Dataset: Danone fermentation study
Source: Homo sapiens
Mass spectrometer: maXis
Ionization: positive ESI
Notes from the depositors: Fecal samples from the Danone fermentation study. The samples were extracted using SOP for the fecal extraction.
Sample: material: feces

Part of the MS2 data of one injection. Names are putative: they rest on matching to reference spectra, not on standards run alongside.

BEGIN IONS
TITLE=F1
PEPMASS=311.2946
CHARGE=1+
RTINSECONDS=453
81.0702 18 C6H9+
83.0855 21 C6H11+
85.1010 14 C6H13+
93.0700 8 C7H9+
95.0862 10 C7H11+
97.0640 9 C6H9O+
97.1007 22 C7H13+
109.1010 16 C8H13+
111.0808 6 C7H11O+
111.1173 14 C8H15+
115.0751 7 C6H11O2+ (loss of C14H28)
121.1011 23 C9H13+ (loss of C11H26O2)
123.1158 8 C9H15+ (loss of C11H24O2)
125.0975 6
125.1322 7 C9H17+ (loss of C11H22O2)
135.1172 24 C10H15+ (loss of C10H24O2)
137.1332 5 C10H17+ (loss of C10H22O2)
139.1133 7
149.1317 22 C11H17+ (loss of C9H22O2)
151.1487 10 C11H19+ (loss of C9H20O2)
153.1286 9
157.1215 5 C9H17O2+ (loss of C11H22)
163.1463 14
165.1631 5 C12H21+ (loss of C8H18O2)
167.1426 4 C11H19O+ (loss of C9H20O)
171.1394 7
177.1639 7
181.1604 8
191.1816 8
247.2420 73 C18H31+ (loss of C2H8O2)
248.2469 19
255.2310 6 C16H31O2+ (loss of C4H8)
265.2532 98 C18H33O+ (loss of C2H6O)
266.2560 18
270.2785 19
311.2948 100 C20H39O2+ (precursor)
END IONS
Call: Ion formula C20H39O2+; adduct and structure open. Class: Fatty Acyls. May be an in-source fragment.

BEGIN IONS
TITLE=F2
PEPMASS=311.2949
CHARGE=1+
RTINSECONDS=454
81.0695 13 C6H9+
83.0851 20 C6H11+
85.1013 7 C6H13+
93.0709 4
95.0855 12 C7H11+
97.0640 6 C6H9O+
97.1020 17 C7H13+
107.0841 6
109.1003 12 C8H13+
111.0806 8 C7H11O+
111.1166 13 C8H15+
121.1011 21 C9H13+ (loss of C11H26O2)
123.1165 7 C9H15+ (loss of C11H24O2)
125.0961 8 C8H13O+ (loss of C12H26O)
125.1332 7
135.1164 16 C10H15+ (loss of C10H24O2)
137.1325 5 C10H17+ (loss of C10H22O2)
139.1124 7 C9H15O+ (loss of C11H24O)
143.1049 4
149.1320 17 C11H17+ (loss of C9H22O2)
153.1288 5
157.1207 5
163.1476 11 C12H19+ (loss of C8H20O2)
165.1632 6 C12H21+ (loss of C8H18O2)
177.1624 6
191.1796 5
195.1747 5 C13H23O+ (loss of C7H16O)
199.1718 4
227.2003 7
241.2170 4
247.2421 64 C18H31+ (loss of C2H8O2)
248.2469 14
265.2526 82 C18H33O+ (loss of C2H6O)
266.2574 18
270.2776 9
311.2950 100 C20H39O2+ (precursor)
END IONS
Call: FA 18:1 ethyl ester, C20H38O2, [M+H]+ (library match).

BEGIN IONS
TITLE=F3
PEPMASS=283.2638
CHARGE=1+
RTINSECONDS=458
81.0703 13 C6H9+
83.0853 23 C6H11+
85.1008 34 C6H13+ (loss of C12H22O2)
93.0707 13
95.0845 20 C7H11+ (loss of C11H24O2)
97.0642 27 C6H9O+ (loss of C12H26O)
97.1007 26 C7H13+ (loss of C11H22O2)
107.0857 13 C8H11+ (loss of C10H24O2)
111.0809 12 C7H11O+ (loss of C11H24O)
111.1174 13 C8H15+ (loss of C10H20O2)
113.1347 14
115.0754 16 C6H11O2+ (loss of C12H24)
121.1009 34 C9H13+ (loss of C9H22O2)
125.0968 25 C8H13O+ (loss of C10H22O)
129.0921 20
135.1166 31 C10H15+ (loss of C8H20O2)
139.1117 38 C9H15O+ (loss of C9H20O)
143.1075 16
149.1310 22
151.1513 11
153.1263 37 C10H17O+ (loss of C8H18O)
163.1492 33
167.1454 15
171.1370 15 C10H19O2+ (loss of C8H16)
181.1580 22 C12H21O+ (loss of C6H14O)
185.1550 12
191.1824 17
195.1764 23
199.1720 13
205.1912 10
209.1896 11 C14H25O+ (loss of C4H10O)
247.2429 79 C18H31+ (loss of 2 H2O)
248.2467 18
265.2534 100 C18H33O+ (loss of H2O)
266.2557 19
283.2653 27 C18H35O2+ (precursor)
END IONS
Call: Ion formula C18H35O2+; adduct and structure open.

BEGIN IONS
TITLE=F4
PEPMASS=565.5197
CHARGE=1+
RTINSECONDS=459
81.0704 5 C6H9+
85.1002 6 C6H13+
95.0851 5 C7H11+
97.1012 5 C7H13+
109.1010 5 C8H13+
121.1006 6 C9H13+
123.1161 6 C9H15+
125.0956 6 C8H13O+
129.0914 5 C7H13O2+
135.1177 9
139.1110 5 C9H15O+
149.1320 6 C11H17+
153.1268 6 C10H17O+
163.1480 5 C12H19+
167.1437 4
177.1661 6
181.1591 6 C12H21O+
199.1680 5 C12H23O2+
207.1003 5
207.1345 15
213.1867 4
247.2416 15 C18H31+
248.2472 5
265.2528 100 C18H33O+
266.1488 7
266.2551 18
267.1552 7
283.2625 51 C18H35O2+
284.2676 11
309.2752 12
310.2857 4
529.4971 12 C36H65O2+ (loss of 2 H2O)
530.4990 4
547.5100 13 C36H67O3+ (loss of H2O)
548.5157 5
563.3876 12
END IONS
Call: Ion formula C36H69O4+; adduct and structure open.

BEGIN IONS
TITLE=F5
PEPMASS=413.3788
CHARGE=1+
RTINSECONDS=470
93.0705 4 C7H9+
105.0696 8 C8H9+
111.1153 4
119.0859 8 C9H11+
121.0621 4
123.1190 5
125.9181 5
129.0698 6 C10H9+
133.0968 9
137.1351 6
143.0849 5 C11H11+
145.0992 8
147.1168 7 C11H15+
148.1235 7
159.1185 25
161.1295 7
171.1191 5
173.1277 6
177.1315 4
187.1491 11
201.1466 4
202.1591 4
213.1598 14
215.1779 8 C16H23+ (loss of C13H26O)
259.2060 4 C18H27O+ (loss of C11H22)
393.3394 4
395.3672 76 C29H47+ (loss of H2O)
396.3737 28 C29H48+•
397.2713 4
397.3434 4 C28H45O+ (loss of CH4)
397.3774 10
411.2618 4
411.3219 7
411.3582 11
411.4732 7
413.3782 100 C29H49O+ (precursor)
END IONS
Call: Ion formula C29H49O+; adduct and structure open.
Possible structures for C29H48O [M+H]+ (probability): Conicasterol, C=C1C(O)CCC2(C)C1CCC1=C3CCC(C(C)CCC(C)C(C)C)C3(C)CCC12 0.06 | CC(C)CCCC(C)C1CCC2C3=CC=C4CCC(O)CCC4(C)C(CCC21C)C3 0.06 | none of these 0.88

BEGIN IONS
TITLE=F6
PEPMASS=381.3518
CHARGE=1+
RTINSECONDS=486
81.0697 14 C6H9+
85.1015 3 C6H13+
91.0519 4
95.0848 8 C7H11+
97.1023 4
105.0699 2 C8H9+
107.0852 3 C8H11+
109.0988 5
119.0855 4 C9H11+
121.1011 3 C9H13+
123.1161 2 C9H15+
131.0832 4
133.1012 9 C10H13+
134.1072 3
137.1317 2 C10H17+
145.1009 16 C11H13+
147.1183 8
149.1349 4
157.1013 7 C12H13+
159.1160 13 C12H15+
160.1205 2
161.1340 3
173.1355 6
187.1485 4 C14H19+ (loss of C14H26)
199.1506 3
200.1517 2
201.1630 3 C15H21+ (loss of C13H24)
213.1637 4 C16H21+ (loss of C12H24)
215.1814 3
227.1806 5
241.1981 3
255.2109 5 C19H27+ (loss of C9H18)
262.2619 2
273.2558 3 C20H33+ (loss of C8H12)
275.2740 4 C20H35+ (loss of C8H10)
381.3513 100 C28H45+ (precursor)
END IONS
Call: Ion formula C28H45+; adduct and structure open. Class: Steroids and steroid derivatives.

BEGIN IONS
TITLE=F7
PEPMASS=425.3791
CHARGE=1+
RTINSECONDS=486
81.0690 14 C6H9+
97.0989 9
107.0862 25 C8H11+
109.1008 10 C8H13+
119.0850 18 C9H11+
123.1173 16 C9H15+
131.0848 14 C10H11+
133.0985 16
135.1208 12
136.1206 8
137.1332 20 C10H17+
138.1381 7
149.0945 8
149.1316 24 C11H17+
162.1337 7
163.1463 9
165.0900 9
177.1676 14
180.9801 10
189.1642 25 C14H21+
191.1782 16 C14H23+
198.9980 11
203.1825 9
204.1791 8
205.1950 30 C15H25+
217.1943 18 C16H25+
221.1921 10
231.2070 14
245.2250 26 C18H29+ (loss of C12H20O)
255.2038 8
359.1950 8
395.2334 13
407.3643 48 C30H47+ (loss of H2O)
408.3718 9 C30H48+•
409.3569 9
425.3798 100 C30H49O+ (precursor)
END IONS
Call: Ion formula C30H49O+; adduct and structure open.

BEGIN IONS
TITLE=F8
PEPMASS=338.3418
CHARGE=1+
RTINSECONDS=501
81.0702 1 C6H9+
83.0840 7
86.0605 2 C4H8NO+
94.0720 2
95.0851 3 C7H11+
97.0645 2 C6H9O+
97.1008 6 C7H13+
109.0985 5
111.1174 3 C8H15+
112.0855 1
114.0916 4 C6H12NO+
125.1330 1 C9H17+
128.1055 4
135.1176 2
139.1125 2
139.1469 2 C10H19+ (loss of C12H25NO)
142.1244 2
149.1327 4 C11H17+ (loss of C11H27NO)
156.1384 3 C9H18NO+ (loss of C13H26)
163.1463 2
165.1703 1
168.1496 2
170.1558 3
177.1624 4 C13H21+ (loss of C9H23NO)
184.1709 2
198.1872 2
213.2021 2
219.2078 2
233.2270 3
240.2343 2
254.2457 3
303.3039 9 C22H39+ (loss of H2O + NH3)
304.3078 3
321.3160 15 C22H41O+ (loss of NH3)
322.3237 3
338.3414 100 C22H44NO+ (precursor)
END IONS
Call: Likely formula C22H43NO ([M+H]+, ion C22H44NO+).

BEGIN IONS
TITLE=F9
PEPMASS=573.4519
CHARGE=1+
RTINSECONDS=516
81.0337 4 C5H5O+
93.0702 5 C7H9+
145.0988 8
147.1199 8
149.1350 6
163.1479 6 C12H19+
193.0876 5
199.1469 10 C15H19+
201.1602 6
215.1776 5
227.1470 12
227.1816 6
228.1420 4
241.1608 4
245.1540 11 C16H21O2+
261.1104 8 C15H17O4+
275.1962 5
309.2581 23 C23H33+
310.2635 10
317.1718 7
319.2354 5
337.1031 13
337.2491 15
338.2534 8
355.2632 100 C24H35O2+
356.2670 27
365.1278 5
373.2772 41
374.2791 12
375.2770 4
403.3509 5
555.4379 6 C36H59O4+ (loss of H2O)
570.3138 4
570.4420 6
571.3773 6
571.4561 20
END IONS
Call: Ion formula C36H61O5+; adduct and structure open.

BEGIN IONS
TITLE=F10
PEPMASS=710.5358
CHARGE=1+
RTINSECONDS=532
145.1015 11 C11H13+
147.1166 5 C11H15+
149.1299 6
157.1247 10
159.1141 4
177.1180 5
185.1290 4
199.1461 6
201.1665 5
207.1379 6 C13H19O2+
215.1765 4
225.1643 4 C17H21+
227.1432 5 C16H19O+
233.1708 5
297.2241 5
309.2564 32 C23H33+
310.2676 7
319.2410 5 C24H31+
337.2539 21 C24H33O+
355.2643 31 C24H35O2+
356.2651 9
365.1363 84 C22H21O5+
366.1372 23
367.1343 4
412.2856 25 C26H38NO3+
414.2975 8 C26H40NO3+
416.3191 6
430.2330 5
430.2952 100 C26H40NO4+
431.2970 37
432.3019 7
635.5044 7 C42H67O4+ (loss of C2H5NO2)
707.5284 8
708.5009 8
708.5347 5
710.5372 80
END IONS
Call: Likely formula C44H71NO6 ([M+H]+, ion C44H72NO6+).
Possible structures for C44H71NO6 [M+H]+ (probability): CCCCCC=CCC=CCCCCCCCC(=O)OC1CCC2(C)C(CCC3C2CC(=O)C2(C)C(C(C)CCC(=O)NCC(=O)O)CCC32)C1 (in silico) 0.17 | none of these 0.83

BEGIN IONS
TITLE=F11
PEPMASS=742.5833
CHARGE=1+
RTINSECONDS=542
87.0431 15 C4H7O2+
115.0770 5
117.0900 17 C6H13O2+
137.1307 7
149.0470 4
167.0562 4
175.1068 4
175.1375 8
233.1715 10
244.1667 4
245.2272 10 C18H29+
250.2528 13 C17H32N+
262.2524 100 C18H32N+
263.2574 21
264.2646 6
280.2642 14 C18H34NO+
300.2875 6 C18H38NO2+
337.0984 5
355.0759 6
359.0319 5
417.2319 4
532.5045 4
544.5077 25 C36H66NO2+ (loss of C6H14O7)
545.5161 6
546.5236 6 C36H68NO2+ (loss of C6H12O7)
562.5204 40 C36H68NO3+ (loss of C6H12O6)
563.5237 12
580.5212 8
621.4201 5
724.5728 51 C42H78NO8+ (loss of H2O)
725.5195 5
725.5790 24
726.5829 6
739.4932 5
740.5601 9
742.5923 8
END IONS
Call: Likely formula C42H79NO9 ([M+H]+, ion C42H80NO9+).

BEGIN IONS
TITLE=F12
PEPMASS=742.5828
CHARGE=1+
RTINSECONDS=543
87.0434 20 C4H7O2+
101.0644 5
115.0750 9 C6H11O2+
117.0908 19 C6H13O2+
137.1050 6
157.1219 8 C9H17O2+
166.1257 5
175.1309 16
233.1756 18 C12H25O4+
245.2207 6
250.2495 11
251.2560 5
262.1906 5
262.2533 100 C18H32N+
263.2558 26
264.2502 8
280.2625 15 C18H34NO+
281.2535 6
291.2134 10
322.2235 8 C15H32NO6+
487.3101 5
505.3340 7 C26H49O9+
532.5125 10
544.5132 11
545.5144 5
546.5120 7
562.5184 57 C36H68NO3+ (loss of C6H12O6)
563.3749 6
563.5203 21
724.5709 36 C42H78NO8+ (loss of H2O)
725.5741 28
726.5954 6
739.5007 6
739.5771 9
740.4952 8
740.5604 28
END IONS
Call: Likely formula C42H79NO9 ([M+H]+, ion C42H80NO9+).

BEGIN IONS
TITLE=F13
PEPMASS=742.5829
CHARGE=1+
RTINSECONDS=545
87.0433 11 C4H7O2+
99.0830 6
108.0877 6
117.0905 17 C6H13O2+
121.0995 4
146.1105 6
157.1247 5
166.1257 5
175.1333 10 C9H19O3+
195.1482 5
204.1564 7
233.1757 9 C12H25O4+
233.2240 6
244.1712 4
250.2540 18
262.1949 5
262.2519 100 C18H32N+
263.2564 20
280.2622 16 C18H34NO+
281.2649 7
282.2775 5 C18H36NO+
291.2229 5
300.2889 4 C18H38NO2+
544.5090 22 C36H66NO2+ (loss of C6H14O7)
545.5129 7
545.5254 6 C37H69O2+ (loss of C5H11NO7)
562.5209 37 C36H68NO3+ (loss of C6H12O6)
563.3635 6
563.5226 16
564.5167 5
580.5301 6 C36H70NO4+ (loss of C6H10O5)
724.5740 62 C42H78NO8+ (loss of H2O)
725.5760 19
726.5810 11
739.5751 6
739.6028 8
END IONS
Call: Likely formula C42H79NO9 ([M+H]+, ion C42H80NO9+).

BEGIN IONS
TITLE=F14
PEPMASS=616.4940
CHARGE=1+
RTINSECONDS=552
149.1318 5 C11H17+
213.1609 3
323.2710 10 C24H35+
341.2825 14 C24H37O+
342.2880 3
416.3149 100 C26H42NO3+
417.3224 23 C26H43NO3+•
END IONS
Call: Likely formula C38H65NO5 ([M+H]+, ion C38H66NO5+).
Possible structures for C38H65NO5 [M+H]+ (probability): CCCCCCCCCCCC(=O)OC1CCC2(C)C(CCC3C2CCC2(C)C(C(C)CCC(=O)NCC(=O)O)CCC32)C1 0.48 | CCCCCCCCCCCC(=O)OC1CC2C(CCC3CCCCC32C)C2CCC(C(C)CCC(=O)NCC(=O)O)C12C (in silico) 0.04 | none of these 0.48

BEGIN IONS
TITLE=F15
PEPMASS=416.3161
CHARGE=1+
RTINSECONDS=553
76.0386 14 C2H6NO2+
85.0643 3 C5H9O+
95.0845 3 C7H11+
99.0806 2 C6H11O+
121.1007 3 C9H13+
133.0997 3
142.0748 3
149.1322 3 C11H17+
158.0728 2
161.1351 6
163.1098 3
175.1423 2
177.1317 4
187.1467 2 C14H19+
189.1608 3
191.1464 4
201.1635 3 C15H21+
212.1298 2
213.1639 5 C16H21+
215.1756 3
226.1443 3 C12H20NO3+ (loss of C14H22)
227.1732 2
245.1822 4
252.1635 3
266.1742 3 C15H24NO3+ (loss of C11H18)
279.2096 2
320.2259 3
321.2605 3
323.2711 14 C24H35+ (loss of C2H7NO3)
324.2742 5
328.0233 2
341.2355 3 C22H31NO2+•
341.2839 26 C24H37O+ (loss of C2H5NO2)
342.2924 8 C24H38O+•
414.2962 10
416.3160 100 C26H42NO3+ (precursor)
END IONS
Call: Ion formula C26H42NO3+; adduct and structure open. Class: Steroids and steroid derivatives. May be an in-source fragment.

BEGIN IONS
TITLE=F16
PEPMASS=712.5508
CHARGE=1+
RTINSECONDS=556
145.0999 10 C11H13+
149.1321 7 C11H17+
161.1328 3
199.1482 6 C15H19+
213.1618 6
215.1807 4
227.1431 7 C16H19O+
245.1519 7 C16H21O2+
309.2570 33 C23H33+
310.2596 9
319.2462 4 C17H35O5+
337.2521 20 C24H33O+
338.2566 6
355.2636 33 C24H35O2+
356.2664 10
412.2834 12 C26H38NO3+
413.2876 3
414.2995 5 C26H40NO3+
430.2967 100 C26H40NO4+
431.3001 28
432.3049 6
637.5215 6 C42H69O4+ (loss of C2H5NO2)
709.5233 3
712.5529 78 C44H74NO6+ (precursor)
END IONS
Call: Likely formula C44H73NO6 ([M+H]+, ion C44H74NO6+). Class: Steroids and steroid derivatives.
Possible structures for C44H73NO6 [M+H]+ (probability): CCCCCCCCC=CCCCCCCCC(=O)OC1CCC2(C)C(CCC3C2CC(=O)C2(C)C(C(C)CCC(=O)NCC(=O)O)CCC32)C1 (in silico) 0.16 | none of these 0.84

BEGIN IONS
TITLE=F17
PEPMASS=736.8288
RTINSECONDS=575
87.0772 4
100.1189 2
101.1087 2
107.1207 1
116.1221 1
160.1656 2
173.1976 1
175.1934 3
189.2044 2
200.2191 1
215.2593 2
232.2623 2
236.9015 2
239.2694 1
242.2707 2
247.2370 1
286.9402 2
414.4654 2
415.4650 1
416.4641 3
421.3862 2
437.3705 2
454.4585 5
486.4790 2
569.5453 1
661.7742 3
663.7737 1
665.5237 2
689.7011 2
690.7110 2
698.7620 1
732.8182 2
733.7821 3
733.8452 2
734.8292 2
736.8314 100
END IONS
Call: No annotation.

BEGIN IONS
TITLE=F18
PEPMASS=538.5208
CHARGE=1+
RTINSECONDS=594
119.0876 4
240.0697 3
252.2701 6
253.2764 6
264.2702 100
265.2735 22
266.2720 4
281.2921 6
282.2785 31 C18H36NO+
283.2822 6
299.2986 5
308.7319 6
373.0313 4
396.7219 4
503.5107 4
513.0218 5
520.4048 4
520.5081 74 C34H66NO2+ (loss of H2O)
521.5113 36
535.5204 4
536.5532 5
536.6176 9
538.5269 6
END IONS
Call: ceramide; Cer 18:1;O2/16:0; C34H67NO3; [M+H]+.
